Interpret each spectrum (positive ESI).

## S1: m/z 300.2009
89.0598 = 100 [C4H9O2+]
107.0707 = 3
133.0860 = 55 [C6H13O3+]
177.1122 = 16
195.1242 = 2
283.1749 = 42 [C12H27O7+ (NH3 lost)]
Result: [M+NH4]+ of C12H26O7: Hexaethylene glycol, OCCOCCOCCOCCOCCOCCO, or an isomer much like it. Retention 10.9 min.
Chance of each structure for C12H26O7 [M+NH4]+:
Hexaethylene glycol, OCCOCCOCCOCCOCCOCCO 0.47
none of these 0.53

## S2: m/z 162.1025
81.0449 = 1 [C4H5N2+ (C5H7N lost)]
90.0682 = 1
121.0763 = 3 [C7H9N2+ (C2H3N lost)]
122.0708 = 7 [C6H8N3+ (C3H4 lost)]
122.0839 = 2 [C7H10N2+•]
134.0715 = 3 [C7H8N3+ (C2H4 lost)]
135.0914 = 3 [C8H11N2+ (HCN lost)]
136.0869 = 2 [C7H10N3+ (C2H2 lost)]
147.0788 = 2 [C8H9N3+•]
162.1024 = 100 [C9H12N3+ (precursor)]
Result: The ion is C9H12N3+. Retention 10.9 min.

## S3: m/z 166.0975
83.0606 = 7 [C4H7N2+ (C4H5NO lost)]
102.9564 = 4
121.0763 = 6 [C7H9N2+ (CH3NO lost)]
124.0871 = 100 [C6H10N3+ (C2H2O lost)]
125.0711 = 15 [C6H9N2O+ (C2H3N lost)]
125.0821 = 26
148.0868 = 7 [C8H10N3+ (H2O lost)]
149.0711 = 8 [C8H9N2O+ (NH3 lost)]
157.0455 = 4
166.0968 = 62 [C8H12N3O+ (precursor)]
Result: Ion C8H12N3O+, likely [M+H]+ of C8H11N3O; structure open. Retention 10.9 min.
Chance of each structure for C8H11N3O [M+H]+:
N-(2,5-dimethylpyrimidin-4-yl)acetamide, CC(=O)Nc1nc(C)ncc1C (in silico) 0.09
CC(=O)Nc1cnc(C)nc1C (in silico) 0.04
CC(=O)Nc1nc(C)cnc1C (in silico) 0.04
none of these 0.83

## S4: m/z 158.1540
51.0596 = 1
57.0704 = 7 [C4H9+]
73.9706 = 1
100.0761 = 1
102.0914 = 32 [C5H12NO+ (C4H8 lost)]
116.1081 = 1
131.0602 = 1
135.9818 = 5
158.1541 = 100 [C9H20NO+ (precursor)]
Result: Ion C9H20NO+, likely [M+H]+ of C9H19NO; structure open. Retention 10.9 min.

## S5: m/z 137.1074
88.9209 = 2
95.0604 = 5 [C5H7N2+ (C3H6 lost)]
96.0557 = 4
96.0806 = 4 [C6H10N+ (C2H3N lost)]
109.0760 = 12 [C6H9N2+ (C2H4 lost)]
110.0718 = 7
110.0958 = 2 [C7H12N+ (HCN lost)]
121.0883 = 2 [C8H11N+•]
122.0839 = 2 [C7H10N2+•]
137.1072 = 100 [C8H13N2+ (precursor)]
Result: The ion is C8H13N2+. Retention 11.0 min.

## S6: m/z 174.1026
87.0438 = 2
134.0834 = 2 [C8H10N2+•]
158.0712 = 5 [C9H8N3+ (CH4 lost)]
174.1025 = 100 [C10H12N3+ (precursor)]
Result: Ion C10H12N3+, likely [M+H]+ of C10H11N3; structure open. Retention 11.0 min.

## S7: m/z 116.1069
55.0547 = 16 [C4H7+ (C2H7NO lost)]
56.0500 = 7 [C3H6N+ (C3H8O lost)]
58.0656 = 87 [C3H8N+ (C3H6O lost)]
70.0654 = 16 [C4H8N+ (C2H6O lost)]
71.0606 = 12
72.0811 = 100 [C4H10N+ (C2H4O lost)]
73.0762 = 12
74.0966 = 17 [C4H12N+ (C2H2O lost)]
98.0965 = 19 [C6H12N+ (H2O lost)]
116.1071 = 7 [C6H14NO+ (precursor)]
Result: The ion is C6H14NO+. Retention 11.0 min.

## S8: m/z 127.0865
58.0656 = 8 [C3H8N+ (C3H3NO lost)]
59.0608 = 30 [C2H7N2+ (C4H4O lost)]
69.0338 = 7 [C4H5O+ (C2H6N2 lost)]
81.0448 = 100 [C4H5N2+ (C2H6O lost)]
82.0656 = 5 [C5H8N+ (CH3NO lost)]
84.0809 = 9 [C5H10N+ (HNCO lost)]
85.0761 = 35 [C4H9N2+ (C2H2O lost)]
109.0762 = 6 [C6H9N2+ (H2O lost)]
110.0600 = 5 [C6H8NO+ (NH3 lost)]
127.0866 = 53 [C6H11N2O+ (precursor)]
Result: The ion is C6H11N2O+. Retention 11.0 min.

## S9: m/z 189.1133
107.0606 = 3 [C6H7N2+ (C4H6N2 lost)]
107.9668 = 9
120.9649 = 4
121.9733 = 4
123.9647 = 3
148.0644 = 3
148.0867 = 17 [C8H10N3+ (C2H3N lost)]
148.0977 = 3
172.0874 = 17 [C10H10N3+ (NH3 lost)]
189.1137 = 100 [C10H13N4+ (precursor)]
Result: The ion is C10H13N4+. Retention 11.0 min.

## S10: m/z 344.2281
89.0598 = 100 [C4H9O2+]
90.0633 = 3
107.9668 = 3
133.0860 = 75 [C6H13O3+]
177.1122 = 15 [C8H17O4+]
327.2010 = 24 [C14H31O8+ (NH3 lost)]
328.2036 = 2
Result: [M+NH4]+ of C14H30O8: heptaethylene glycol, OCCOCCOCCOCCOCCOCCOCCO, or an isomer much like it. Retention 11.0 min.
Chance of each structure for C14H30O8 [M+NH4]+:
heptaethylene glycol, OCCOCCOCCOCCOCCOCCOCCO 0.48
none of these 0.52

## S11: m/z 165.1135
59.0608 = 9 [C2H7N2+]
83.0605 = 66 [C4H7N2+ (C4H6N2 lost)]
107.0601 = 6 [C6H7N2+ (C2H6N2 lost)]
123.0915 = 7 [C7H11N2+ (CH2N2 lost)]
124.0870 = 83 [C6H10N3+ (C2H3N lost)]
125.0711 = 7
125.0820 = 6 [C5H9N4+ (C3H4 lost)]
147.0917 = 4
148.0870 = 45 [C8H10N3+ (NH3 lost)]
165.1137 = 100 [C8H13N4+ (precursor)]
Result: The ion is C8H13N4+. Retention 11.0 min.

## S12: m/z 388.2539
89.0597 = 100 [C4H9O2+]
118.8988 = 2
133.0859 = 59 [C6H13O3+]
177.1122 = 19 [C8H17O4+]
184.8887 = 4
184.9446 = 2
288.1476 = 3
339.2692 = 3
371.2285 = 25 [C16H35O9+ (NH3 lost)]
385.0966 = 3
Result: [M+NH4]+ of C16H34O9: Octaethylene glycol, OCCOCCOCCOCCOCCOCCOCCOCCO, or an isomer much like it. Retention 11.1 min.
Chance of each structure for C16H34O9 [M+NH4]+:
Octaethylene glycol, OCCOCCOCCOCCOCCOCCOCCOCCO 0.45
none of these 0.55

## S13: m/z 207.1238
73.0650 = 23 [C4H9O+]
83.0603 = 9 [C4H7N2+]
124.0867 = 25 [C6H10N3+ (C4H5NO lost)]
148.0874 = 23 [C8H10N3+ (C2H5NO lost)]
149.0605 = 8
149.0715 = 9 [C8H9N2O+ (C2H6N2 lost)]
165.1134 = 100 [C8H13N4+ (C2H2O lost)]
166.0982 = 25 [C8H12N3O+ (C2H3N lost)]
190.0979 = 13 [C10H12N3O+ (NH3 lost)]
207.1246 = 48 [C10H15N4O+ (precursor)]
Result: Ion C10H15N4O+, likely [M+H]+ of C10H14N4O; structure open. Retention 11.1 min.

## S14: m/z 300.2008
89.0597 = 100 [C4H9O2+]
90.9770 = 3
107.0704 = 3
133.0859 = 67 [C6H13O3+]
177.1125 = 17
195.1229 = 2
283.1743 = 47 [C12H27O7+ (NH3 lost)]
284.1769 = 2
Result: [M+NH4]+ of C12H26O7: Hexaethylene glycol, OCCOCCOCCOCCOCCOCCO, or an isomer much like it. Retention 11.1 min.
Chance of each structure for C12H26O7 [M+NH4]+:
Hexaethylene glycol, OCCOCCOCCOCCOCCOCCO 0.47
none of these 0.53

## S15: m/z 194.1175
58.0656 = 17 [C3H8N+]
89.0598 = 52
133.0854 = 14
135.0437 = 55 [C8H7O2+ (C3H9N lost)]
136.0867 = 7
151.0974 = 6
152.0817 = 7
152.1184 = 13
177.0777 = 5
194.1162 = 100 [C11H16NO2+ (precursor)]
Result: The ion is C11H16NO2+. Retention 11.2 min.
Chance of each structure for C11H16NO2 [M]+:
(4-carboxyphenyl)methyl-trimethylazanium, C[N+](C)(C)Cc1ccc(C(=O)O)cc1 0.23
none of these 0.77

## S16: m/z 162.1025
121.0760 = 8 [C7H9N2+ (C2H3N lost)]
122.0713 = 4 [C6H8N3+ (C3H4 lost)]
122.0835 = 2 [C7H10N2+•]
123.0786 = 3 [C6H9N3+•]
135.0916 = 2 [C8H11N2+ (HCN lost)]
136.0871 = 2 [C7H10N3+ (C2H2 lost)]
147.0786 = 3 [C8H9N3+•]
162.1025 = 100 [C9H12N3+ (precursor)]
Result: The ion is C9H12N3+. Retention 11.2 min.

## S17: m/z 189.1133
80.9482 = 5
106.9048 = 7
120.9654 = 4
121.9730 = 8
123.9645 = 9
131.1655 = 4
148.0865 = 14 [C8H10N3+ (C2H3N lost)]
172.0868 = 27 [C10H10N3+ (NH3 lost)]
189.1138 = 100 [C10H13N4+ (precursor)]
Result: The ion is C10H13N4+. Retention 11.3 min.

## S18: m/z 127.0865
58.0656 = 14 [C3H8N+ (C3H3NO lost)]
59.0608 = 60 [C2H7N2+ (C4H4O lost)]
60.0449 = 12 [C2H6NO+ (C4H5N lost)]
68.0499 = 16 [C4H6N+ (C2H5NO lost)]
69.0338 = 23 [C4H5O+ (C2H6N2 lost)]
85.0397 = 5 [C3H5N2O+ (C3H6 lost)]
85.0762 = 76 [C4H9N2+ (C2H2O lost)]
86.0603 = 11 [C4H8NO+ (C2H3N lost)]
99.0919 = 11 [C5H11N2+ (CO lost)]
127.0866 = 100 [C6H11N2O+ (precursor)]
Result: The ion is C6H11N2O+. Retention 11.3 min.

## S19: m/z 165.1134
59.0609 = 10 [C2H7N2+]
83.0605 = 67 [C4H7N2+ (C4H6N2 lost)]
107.0605 = 6 [C6H7N2+ (C2H6N2 lost)]
123.0918 = 7 [C7H11N2+ (CH2N2 lost)]
124.0869 = 88 [C6H10N3+ (C2H3N lost)]
125.0711 = 11
125.0822 = 23 [C5H9N4+ (C3H4 lost)]
147.0915 = 6
148.0869 = 55 [C8H10N3+ (NH3 lost)]
165.1138 = 100 [C8H13N4+ (precursor)]
Result: The ion is C8H13N4+. Retention 11.3 min.

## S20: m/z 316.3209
57.0703 = 6 [C4H9+]
62.0622 = 4
80.9482 = 11
81.0095 = 5
85.1018 = 5 [C6H13+]
88.0759 = 7
106.0865 = 11
167.8147 = 5
316.3209 = 100 [C19H42NO2+ (precursor)]
Result: The ion is C19H42NO2+. Retention 11.3 min.

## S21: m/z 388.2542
86.0028 = 4
89.0598 = 100 [C4H9O2+]
133.0856 = 47 [C6H13O3+]
167.8395 = 5
177.1128 = 17 [C8H17O4+]
296.2506 = 5
371.2269 = 19 [C16H35O9+ (NH3 lost)]
Result: [M+NH4]+ of C16H34O9: Octaethylene glycol, OCCOCCOCCOCCOCCOCCOCCOCCO, or an isomer much like it. Class: Organooxygen compounds. Retention 11.3 min.
Chance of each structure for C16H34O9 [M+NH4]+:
Octaethylene glycol, OCCOCCOCCOCCOCCOCCOCCOCCO 0.45
none of these 0.55

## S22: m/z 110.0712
68.0499 = 2 [C4H6N+ (CH2N2 lost)]
69.0450 = 9 [C3H5N2+ (C2H3N lost)]
70.0292 = 1
70.0655 = 3 [C4H8N+ (CN2 lost)]
83.0606 = 3 [C4H7N2+ (HCN lost)]
87.0041 = 1
88.0042 = 1
93.0446 = 4 [C5H5N2+ (NH3 lost)]
93.0698 = 1
110.0713 = 100 [C5H8N3+ (precursor)]
Result: The ion is C5H8N3+. Retention 11.3 min.

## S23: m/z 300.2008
89.0598 = 100 [C4H9O2+]
90.9766 = 4
133.0859 = 63 [C6H13O3+]
176.1812 = 4
177.1127 = 8
237.0590 = 4
283.1740 = 49 [C12H27O7+ (NH3 lost)]
Result: [M+NH4]+ of C12H26O7: Hexaethylene glycol, OCCOCCOCCOCCOCCOCCO, or an isomer much like it. Class: Organooxygen compounds. Retention 11.4 min.
Chance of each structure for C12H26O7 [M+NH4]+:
Hexaethylene glycol, OCCOCCOCCOCCOCCOCCO 0.47
none of these 0.53

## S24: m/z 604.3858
52.9560 = 4
87.0441 = 38 [C4H7O2+]
121.0646 = 10 [C8H9O+]
163.0758 = 6 [C10H11O2+]
177.1275 = 100 [C12H17O+]
207.1016 = 52 [C12H15O3+]
219.1373 = 6 [C14H19O2+]
237.1846 = 4 [C15H25O2+]
253.9877 = 7
263.1639 = 73 [C16H23O3+]
Result: [M+NH4]+ of C34H50O8: Cc1cc(CCC(=O)OCCOCCOCCOC(=O)CCc2cc(C)c(O)c(C(C)(C)C)c2)cc(C(C)(C)C)c1O, or an isomer much like it. Retention 11.4 min.
Chance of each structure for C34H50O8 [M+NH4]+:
Cc1cc(CCC(=O)OCCOCCOCCOC(=O)CCc2cc(C)c(O)c(C(C)(C)C)c2)cc(C(C)(C)C)c1O 0.42
none of these 0.58

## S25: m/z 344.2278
89.0596 = 100 [C4H9O2+]
133.0860 = 81 [C6H13O3+]
177.1125 = 20 [C8H17O4+]
252.2527 = 6
327.2007 = 54 [C14H31O8+ (NH3 lost)]
Result: [M+NH4]+ of C14H30O8: heptaethylene glycol, OCCOCCOCCOCCOCCOCCOCCO, or an isomer much like it. Retention 11.5 min.
Chance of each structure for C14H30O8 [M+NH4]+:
heptaethylene glycol, OCCOCCOCCOCCOCCOCCOCCO 0.48
none of these 0.52

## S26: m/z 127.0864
59.0608 = 66 [C2H7N2+ (C4H4O lost)]
60.0448 = 9 [C2H6NO+ (C4H5N lost)]
68.0497 = 10 [C4H6N+ (C2H5NO lost)]
69.0338 = 13 [C4H5O+ (C2H6N2 lost)]
77.0579 = 5
85.0761 = 88 [C4H9N2+ (C2H2O lost)]
109.0764 = 8 [C6H9N2+ (H2O lost)]
127.0866 = 100 [C6H11N2O+ (precursor)]
Result: Ion C6H11N2O+, likely [M+H]+ of C6H10N2O; structure open. Retention 11.5 min.
Chance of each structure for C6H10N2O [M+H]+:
2,4-dimethyl-4,5-dihydro-1H-pyrimidin-6-one, CC1=NC(C)CC(=O)N1 0.20
2,5-dimethyl-4,5-dihydro-1H-pyrimidin-6-one, CC1=NCC(C)C(=O)N1 0.07
none of these 0.73

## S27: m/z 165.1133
59.0608 = 8 [C2H7N2+]
83.0604 = 73 [C4H7N2+ (C4H6N2 lost)]
107.0603 = 5 [C6H7N2+ (C2H6N2 lost)]
123.0915 = 5 [C7H11N2+ (CH2N2 lost)]
124.0869 = 88 [C6H10N3+ (C2H3N lost)]
125.0716 = 8
125.0822 = 20 [C5H9N4+ (C3H4 lost)]
147.0918 = 5
148.0868 = 54 [C8H10N3+ (NH3 lost)]
165.1136 = 100 [C8H13N4+ (precursor)]
Result: The ion is C8H13N4+. Retention 11.5 min.

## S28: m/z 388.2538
72.0997 = 7
89.0598 = 100 [C4H9O2+]
133.0857 = 55 [C6H13O3+]
163.8588 = 7
173.9672 = 7
177.1126 = 11 [C8H17O4+]
190.1721 = 7
266.2549 = 7
346.1100 = 8
371.2261 = 31 [C16H35O9+ (NH3 lost)]
Result: [M+NH4]+ of C16H34O9: Octaethylene glycol, OCCOCCOCCOCCOCCOCCOCCOCCO, or an isomer much like it. Retention 11.6 min.
Chance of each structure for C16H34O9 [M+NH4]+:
Octaethylene glycol, OCCOCCOCCOCCOCCOCCOCCOCCO 0.44
none of these 0.56

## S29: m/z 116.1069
56.0500 = 40 [C3H6N+ (C3H8O lost)]
58.0656 = 100 [C3H8N+ (C3H6O lost)]
59.0608 = 60
70.0653 = 29 [C4H8N+ (C2H6O lost)]
72.0810 = 47 [C4H10N+ (C2H4O lost)]
73.0763 = 99
74.0966 = 28 [C4H12N+ (C2H2O lost)]
75.0555 = 14
85.0396 = 13
116.1071 = 31 [C6H14NO+ (precursor)]
Result: The ion is C6H14NO+. Retention 11.6 min.

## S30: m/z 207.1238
57.9076 = 5
73.0651 = 37 [C4H9O+]
83.0607 = 11 [C4H7N2+]
124.0870 = 12 [C6H10N3+ (C4H5NO lost)]
138.9917 = 6
148.0858 = 6
165.1134 = 100 [C8H13N4+ (C2H2O lost)]
166.0977 = 22 [C8H12N3O+ (C2H3N lost)]
207.1242 = 33 [C10H15N4O+ (precursor)]
Result: The ion is C10H15N4O+. Retention 11.6 min.

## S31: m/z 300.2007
89.0597 = 100 [C4H9O2+]
119.9870 = 4
133.0859 = 58 [C6H13O3+]
177.1120 = 26
202.8880 = 4
239.1496 = 6 [C10H23O6+ (C2H7NO lost)]
283.1748 = 70 [C12H27O7+ (NH3 lost)]
283.9317 = 5
Result: [M+NH4]+ of C12H26O7: Hexaethylene glycol, OCCOCCOCCOCCOCCOCCO, or an isomer much like it. Retention 11.6 min.
Chance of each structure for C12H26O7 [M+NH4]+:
Hexaethylene glycol, OCCOCCOCCOCCOCCOCCO 0.47
none of these 0.53

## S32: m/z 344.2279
72.9035 = 4
77.0814 = 4
89.0597 = 100 [C4H9O2+]
98.9841 = 4
117.1089 = 4
133.0857 = 70 [C6H13O3+]
177.1120 = 10 [C8H17O4+]
221.9430 = 4
250.7713 = 5
327.2011 = 42 [C14H31O8+ (NH3 lost)]
Result: [M+NH4]+ of C14H30O8: heptaethylene glycol, OCCOCCOCCOCCOCCOCCOCCO, or an isomer much like it. Class: Organooxygen compounds. Retention 11.8 min.
Chance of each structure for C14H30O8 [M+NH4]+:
heptaethylene glycol, OCCOCCOCCOCCOCCOCCOCCO 0.47
none of these 0.53

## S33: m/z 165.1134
59.0609 = 8 [C2H7N2+]
83.0605 = 67 [C4H7N2+ (C4H6N2 lost)]
123.0919 = 6 [C7H11N2+ (CH2N2 lost)]
124.0869 = 80 [C6H10N3+ (C2H3N lost)]
125.0713 = 8
125.0822 = 30 [C5H9N4+ (C3H4 lost)]
147.0914 = 5
148.0868 = 52 [C8H10N3+ (NH3 lost)]
149.0823 = 6 [C7H9N4+ (CH4 lost)]
165.1137 = 100 [C8H13N4+ (precursor)]
Result: The ion is C8H13N4+. Retention 11.8 min.

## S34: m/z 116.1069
56.0500 = 26 [C3H6N+ (C3H8O lost)]
58.0656 = 100 [C3H8N+ (C3H6O lost)]
59.0608 = 22
70.0654 = 9 [C4H8N+ (C2H6O lost)]
72.0810 = 13 [C4H10N+ (C2H4O lost)]
73.0762 = 44
74.0967 = 25 [C4H12N+ (C2H2O lost)]
85.0395 = 10
98.0966 = 10 [C6H12N+ (H2O lost)]
116.1070 = 20 [C6H14NO+ (precursor)]
Result: The ion is C6H14NO+. Retention 11.9 min.

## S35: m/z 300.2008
74.0444 = 5
89.0597 = 100 [C4H9O2+]
133.0860 = 61 [C6H13O3+]
177.1116 = 18
230.2212 = 5
283.1744 = 34 [C12H27O7+ (NH3 lost)]
296.3605 = 5
Result: [M+NH4]+ of C12H26O7: Hexaethylene glycol, OCCOCCOCCOCCOCCOCCO, or an isomer much like it. Retention 11.9 min.
Chance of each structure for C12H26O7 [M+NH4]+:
Hexaethylene glycol, OCCOCCOCCOCCOCCOCCO 0.47
none of these 0.53

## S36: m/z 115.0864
56.0500 = 24 [C3H6N+ (C2H5NO lost)]
58.0655 = 47 [C3H8N+ (C2H3NO lost)]
59.0607 = 43 [C2H7N2+ (C3H4O lost)]
70.0654 = 20 [C4H8N+ (CH3NO lost)]
72.0810 = 19 [C4H10N+ (HNCO lost)]
73.0762 = 100 [C3H9N2+ (C2H2O lost)]
74.0603 = 20 [C3H8NO+ (C2H3N lost)]
74.0968 = 22
115.0867 = 6 [C5H11N2O+ (precursor)]
Result: Ion C5H11N2O+, likely [M+H]+ of C5H10N2O; structure open. Retention 11.9 min.

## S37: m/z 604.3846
66.0278 = 4
87.0440 = 42 [C4H7O2+]
121.0653 = 11 [C8H9O+]
127.8927 = 4
163.0749 = 11 [C10H11O2+]
172.0982 = 6
177.1273 = 100 [C12H17O+]
207.1016 = 61 [C12H15O3+]
229.2753 = 5
263.1652 = 55 [C16H23O3+]
Result: [M+NH4]+ of C34H50O8: Cc1cc(CCC(=O)OCCOCCOCCOC(=O)CCc2cc(C)c(O)c(C(C)(C)C)c2)cc(C(C)(C)C)c1O, or an isomer much like it. Retention 11.9 min.
Chance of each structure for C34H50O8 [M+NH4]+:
Cc1cc(CCC(=O)OCCOCCOCCOC(=O)CCc2cc(C)c(O)c(C(C)(C)C)c2)cc(C(C)(C)C)c1O 0.42
none of these 0.58

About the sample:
Instrument: Q Exactive
Run details: method: C18 Polar column, Q Exactive, LC-MS/MS; run type: blank
Title: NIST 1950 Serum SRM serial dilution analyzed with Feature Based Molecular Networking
